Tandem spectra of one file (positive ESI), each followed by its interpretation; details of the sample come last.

{"Id": "F1", "PrecursorMz": 348.1303, "ChargeState": "1+", "data": [[122.059, 2], [138.054, 2], [150.054, 3, "C8H8NO2+ (C6H14O7 lost)"], [168.065, 7, "C8H10NO3+ (C6H12O6 lost)"], [186.075, 2, "C8H12NO4+ (C6H10O5 lost)"], [210.076, 1, "C10H12NO4+ (C4H10O5 lost)"], [240.085, 2], [258.096, 1], [284.111, 5, "C13H18NO6+ (CH2O2 + H2O lost)"], [300.108, 22, "C13H18NO7+ (CH4O2 lost)"], [312.108, 4, "C14H18NO7+ (2 H2O lost)"], [330.118, 21, "C14H20NO8+ (H2O lost)"], [348.129, 100, "precursor"]]}
Assignment: Ion formula C14H22NO9+; adduct and structure open. Observed at 17.0 min.

{"Id": "F2", "PrecursorMz": 234.0782, "ChargeState": "1+", "data": [[112.073, 16, "C4H11NNaO+ (C3H6O3S lost)"], [144.993, 67, "C3H6NaO3S+ (C4H11NO lost)"], [216.123, 3], [234.077, 100, "precursor"]]}
Assignment: Likely formula C7H17NO4S ([M+Na]+, ion C7H17NNaO4S+). Observed at 17.1 min.
Candidates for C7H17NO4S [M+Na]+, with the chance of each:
- 0.50 C[N+](C)(CCO)CCCS(=O)(=O)[O-]
- 0.50 none of these

{"Id": "F3", "PrecursorMz": 234.0782, "ChargeState": "1+", "data": [[112.073, 13, "C4H11NNaO+ (C3H6O3S lost)"], [144.993, 100, "C3H6NaO3S+ (C4H11NO lost)"], [216.122, 11], [234.076, 13, "precursor"]]}
Assignment: Likely formula C7H17NO4S ([M+Na]+, ion C7H17NNaO4S+). Observed at 17.1 min.
Candidates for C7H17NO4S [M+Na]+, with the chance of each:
- 0.50 C[N+](C)(CCO)CCCS(=O)(=O)[O-]
- 0.50 none of these

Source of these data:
Organism: Mus musculus
Mass spectrometer: Agilent 6545 series quadrupole
Preparation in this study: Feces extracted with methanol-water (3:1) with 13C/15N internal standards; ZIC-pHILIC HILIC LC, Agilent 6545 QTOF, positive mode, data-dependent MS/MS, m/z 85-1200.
Material: feces
Strain: C57BL/6
Time: day 5
Mouse group: C
Project: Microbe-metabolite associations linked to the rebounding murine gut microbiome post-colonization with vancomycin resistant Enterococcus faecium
